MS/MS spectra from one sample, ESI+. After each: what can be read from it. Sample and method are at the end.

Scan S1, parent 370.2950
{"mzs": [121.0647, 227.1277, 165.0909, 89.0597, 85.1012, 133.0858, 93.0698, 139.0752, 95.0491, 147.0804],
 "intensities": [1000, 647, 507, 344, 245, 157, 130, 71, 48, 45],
 "assignment": ["C8H9O+", "C12H19O4+ (C9H21N lost)", "C10H13O2+", "", "C6H13+", "", "C7H9+", "C8H11O2+", "C6H7O+", "C10H11O+"]}
What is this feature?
C21H40NO4+; most likely C21H36O4 as [M+NH4]+. No structure assigned. Class: Phenol ethers. Estimated probability 0.99. Retention 6.4 min.
Candidates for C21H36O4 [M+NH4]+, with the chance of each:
- CCCCCCC(C)(C)c1ccc(OCCOCCOCCO)cc1, p=0.29
- none of these, p=0.71

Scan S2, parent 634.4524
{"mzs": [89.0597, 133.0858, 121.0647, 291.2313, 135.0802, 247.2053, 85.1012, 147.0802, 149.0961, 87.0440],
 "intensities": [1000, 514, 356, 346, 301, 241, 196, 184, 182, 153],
 "assignment": ["C4H9O2+", "C6H13O3+", "C8H9O+", "C19H31O2+", "", "C17H27O+", "C6H13+", "C10H11O+", "", "C4H7O2+"]}
Identity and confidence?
[M+NH4]+ of C33H60O10. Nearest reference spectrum Nonoxynol-9, CCCCCCCCCc1ccc(OCCOCCOCCOCCOCCOCCOCCOCCOCCO)cc1; the fit is partial, so an isomer is as likely. Compound class: Benzenoids > Phenol ethers. Retention 6.5 min.

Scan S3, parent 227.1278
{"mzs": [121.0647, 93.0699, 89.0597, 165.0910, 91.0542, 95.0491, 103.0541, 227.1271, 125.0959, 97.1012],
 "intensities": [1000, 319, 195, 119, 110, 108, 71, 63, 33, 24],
 "assignment": ["C8H9O+ (C4H10O3 lost)", "C7H9+ (C5H10O4 lost)", "C4H9O2+ (C8H10O2 lost)", "C10H13O2+ (C2H6O2 lost)", "C7H7+ (C5H12O4 lost)", "C6H7O+ (C6H12O3 lost)", "C8H7+ (C4H12O4 lost)", "precursor", "", ""]}
Annotation?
Composition C12H19O4+; not identified further. Class: Phenol ethers. Possibly formed in the source. Estimated probability 1.00. Retention 6.5 min.

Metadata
Source given for the study: Homo sapiens
MS platform: Q Exactive
Study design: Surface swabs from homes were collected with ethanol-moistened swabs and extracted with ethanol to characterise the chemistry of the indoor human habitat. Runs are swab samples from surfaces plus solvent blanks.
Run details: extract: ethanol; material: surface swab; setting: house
Data set: Homechem LCMS data
Accession: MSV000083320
